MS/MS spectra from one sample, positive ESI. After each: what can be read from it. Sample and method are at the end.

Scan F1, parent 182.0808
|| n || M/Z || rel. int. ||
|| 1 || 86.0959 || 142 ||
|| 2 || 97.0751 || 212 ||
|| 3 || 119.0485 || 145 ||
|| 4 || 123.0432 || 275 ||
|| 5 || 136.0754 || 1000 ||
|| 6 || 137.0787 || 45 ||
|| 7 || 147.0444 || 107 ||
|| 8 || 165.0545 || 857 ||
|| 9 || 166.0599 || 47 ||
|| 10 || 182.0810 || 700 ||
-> [M+H]+ of Tyrosine (C9H11NO3); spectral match. NC(Cc1ccc(O)cc1)C(=O)O. Belongs to Carboxylic acids and derivatives. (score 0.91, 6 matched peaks). Observed at 0.6 min.
Peak assignments: 182.0810: C9H12NO3+ (precursor); 165.0545: C9H9O3+ (NH3 lost); 147.0444: C9H7O2+ (H2O + NH3 lost); 136.0754: C8H10NO+ (CH2O2 lost); 123.0432: C7H7O2+ (C2H5NO lost); 119.0485: C8H7O+ (CH5NO2 lost)

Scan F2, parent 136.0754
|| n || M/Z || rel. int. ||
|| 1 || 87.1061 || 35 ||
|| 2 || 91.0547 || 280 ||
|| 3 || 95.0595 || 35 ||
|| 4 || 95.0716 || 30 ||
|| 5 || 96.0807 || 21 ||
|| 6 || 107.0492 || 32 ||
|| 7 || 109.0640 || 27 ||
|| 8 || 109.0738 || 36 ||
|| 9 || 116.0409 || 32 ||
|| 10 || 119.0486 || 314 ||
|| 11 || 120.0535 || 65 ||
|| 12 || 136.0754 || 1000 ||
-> Ion formula C8H10NO+; adduct and structure open. Possibly formed in the source. Confidence 1.00. Observed at 0.5 min.
Peak assignments: 136.0754: C8H10NO+ (precursor); 119.0486: C8H7O+ (NH3 lost); 109.0640: C7H9O+ (HCN lost); 107.0492: C7H7O+ (CH3N lost); 91.0547: C7H7+ (CH3NO lost)

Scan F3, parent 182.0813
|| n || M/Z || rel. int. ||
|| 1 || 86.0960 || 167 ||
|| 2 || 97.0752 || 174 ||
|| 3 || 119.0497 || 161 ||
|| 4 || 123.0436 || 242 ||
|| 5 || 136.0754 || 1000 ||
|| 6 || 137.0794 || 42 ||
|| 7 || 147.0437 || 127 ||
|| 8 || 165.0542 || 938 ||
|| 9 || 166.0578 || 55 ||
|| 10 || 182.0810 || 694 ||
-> Tyrosine, C9H11NO3, [M+H]+, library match (level 2). SMILES OC(=O)C(N)Cc1ccc(O)cc1. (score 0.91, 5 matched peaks). Observed at 0.6 min.
Peak assignments: 182.0810: C9H12NO3+ (precursor); 165.0542: C9H9O3+ (NH3 lost); 147.0437: C9H7O2+ (H2O + NH3 lost); 136.0754: C8H10NO+ (CH2O2 lost); 123.0436: C7H7O2+ (C2H5NO lost); 119.0497: C8H7O+ (CH5NO2 lost)

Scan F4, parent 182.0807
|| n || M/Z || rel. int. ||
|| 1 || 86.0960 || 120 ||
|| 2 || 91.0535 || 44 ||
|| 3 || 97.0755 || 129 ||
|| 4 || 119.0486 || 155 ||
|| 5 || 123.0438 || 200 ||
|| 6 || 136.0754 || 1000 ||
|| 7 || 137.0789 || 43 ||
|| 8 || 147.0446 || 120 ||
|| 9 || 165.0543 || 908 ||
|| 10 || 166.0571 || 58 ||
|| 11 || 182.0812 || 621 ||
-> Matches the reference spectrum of Tyrosine. Formula C9H11NO3, ion [M+H]+, structure NC(Cc1ccc(O)cc1)C(=O)O. Stereochemistry is not determined. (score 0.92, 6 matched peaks). Observed at 0.6 min.
Peak assignments: 182.0812: C9H12NO3+ (precursor); 165.0543: C9H9O3+ (NH3 lost); 136.0754: C8H10NO+ (CH2O2 lost); 123.0438: C7H7O2+ (C2H5NO lost); 119.0486: C8H7O+ (CH5NO2 lost)

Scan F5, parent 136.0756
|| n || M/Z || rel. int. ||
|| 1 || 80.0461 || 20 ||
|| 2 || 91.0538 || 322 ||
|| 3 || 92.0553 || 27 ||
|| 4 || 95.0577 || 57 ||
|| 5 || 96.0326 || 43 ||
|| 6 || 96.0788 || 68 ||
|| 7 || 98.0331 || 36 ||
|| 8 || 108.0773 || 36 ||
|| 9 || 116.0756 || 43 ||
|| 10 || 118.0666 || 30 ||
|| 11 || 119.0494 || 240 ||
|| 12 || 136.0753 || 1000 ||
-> Ion formula C8H10NO+; adduct and structure open. Possibly formed in the source. Confidence 1.00. Observed at 0.5 min.
Peak assignments: 136.0753: C8H10NO+ (precursor); 119.0494: C8H7O+ (NH3 lost); 91.0538: C7H7+ (CH3NO lost)

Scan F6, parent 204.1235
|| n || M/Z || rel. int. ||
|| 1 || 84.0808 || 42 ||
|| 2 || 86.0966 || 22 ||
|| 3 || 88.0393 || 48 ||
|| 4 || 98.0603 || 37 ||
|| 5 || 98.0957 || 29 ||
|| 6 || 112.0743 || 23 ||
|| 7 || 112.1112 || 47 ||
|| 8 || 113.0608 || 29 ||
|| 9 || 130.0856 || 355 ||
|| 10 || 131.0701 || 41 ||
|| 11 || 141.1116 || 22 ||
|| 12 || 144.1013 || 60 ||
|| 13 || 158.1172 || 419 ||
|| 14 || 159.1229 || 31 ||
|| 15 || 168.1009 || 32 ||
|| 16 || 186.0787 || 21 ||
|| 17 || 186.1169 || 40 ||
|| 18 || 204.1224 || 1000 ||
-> Ion formula C9H18NO4+; adduct and structure open. Class: Carboxylic acids and derivatives. Confidence 1.00. Observed at 0.8 min.
Peak assignments: 204.1224: C9H18NO4+ (precursor); 168.1009: C9H14NO2+ (2 H2O lost); 158.1172: C8H16NO2+ (CH2O2 lost); 144.1013: C7H14NO2+ (C2H4O2 lost); 131.0701: C6H11O3+ (C3H7NO lost); 130.0856: C6H12NO2+ (C3H6O2 lost); 112.1112: C7H14N+ (C2H4O4 lost); 112.0743: C6H10NO+ (C3H8O3 lost); 98.0957: C6H12N+; 98.0603: C5H8NO+; 88.0393: C3H6NO2+; 86.0966: C5H12N+; 84.0808: C5H10N+

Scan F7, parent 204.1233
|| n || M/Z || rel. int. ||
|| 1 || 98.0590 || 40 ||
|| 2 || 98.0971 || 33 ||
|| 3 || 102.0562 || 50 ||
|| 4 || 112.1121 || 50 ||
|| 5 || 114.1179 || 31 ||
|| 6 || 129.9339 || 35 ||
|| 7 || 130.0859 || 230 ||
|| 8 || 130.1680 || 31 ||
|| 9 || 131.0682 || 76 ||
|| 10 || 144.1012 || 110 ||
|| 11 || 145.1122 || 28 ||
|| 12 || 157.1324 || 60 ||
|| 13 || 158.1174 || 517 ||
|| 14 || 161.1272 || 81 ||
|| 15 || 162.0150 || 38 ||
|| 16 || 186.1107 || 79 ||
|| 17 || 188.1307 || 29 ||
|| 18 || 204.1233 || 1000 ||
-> Ion formula C9H18NO4+; adduct and structure open. Class: Carboxylic acids and derivatives. Confidence 1.00. Observed at 0.8 min.
Peak assignments: 204.1233: C9H18NO4+ (precursor); 158.1174: C8H16NO2+ (CH2O2 lost); 144.1012: C7H14NO2+ (C2H4O2 lost); 130.0859: C6H12NO2+ (C3H6O2 lost); 112.1121: C7H14N+ (C2H4O4 lost); 98.0971: C6H12N+; 98.0590: C5H8NO+

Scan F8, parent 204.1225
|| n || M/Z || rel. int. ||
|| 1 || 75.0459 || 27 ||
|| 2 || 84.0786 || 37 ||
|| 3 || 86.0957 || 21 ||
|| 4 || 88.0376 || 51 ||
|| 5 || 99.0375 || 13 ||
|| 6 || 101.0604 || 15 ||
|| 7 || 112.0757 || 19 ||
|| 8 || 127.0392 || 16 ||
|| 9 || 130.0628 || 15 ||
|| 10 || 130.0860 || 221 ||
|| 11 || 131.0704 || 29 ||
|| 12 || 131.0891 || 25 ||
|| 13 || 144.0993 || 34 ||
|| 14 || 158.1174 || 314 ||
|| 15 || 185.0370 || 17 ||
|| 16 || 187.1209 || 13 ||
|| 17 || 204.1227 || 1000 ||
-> Ion formula C9H18NO4+; adduct and structure open. Confidence 1.00. Observed at 0.8 min.
Peak assignments: 204.1227: C9H18NO4+ (precursor); 158.1174: C8H16NO2+ (CH2O2 lost); 131.0704: C6H11O3+ (C3H7NO lost); 130.0860: C6H12NO2+ (C3H6O2 lost); 127.0392: C6H7O3+ (C3H11NO lost); 112.0757: C6H10NO+ (C3H8O3 lost); 86.0957: C5H12N+

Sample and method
Sample origin: Homo sapiens
Acquired on: maXis
Study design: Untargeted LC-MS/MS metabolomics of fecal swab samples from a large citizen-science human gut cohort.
Clinical group: unhealthy (not otherwise specified)
Material: feces
Extract: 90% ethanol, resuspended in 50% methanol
Dataset: AmericanGut3K dataset
Tags: Fecal
Accession: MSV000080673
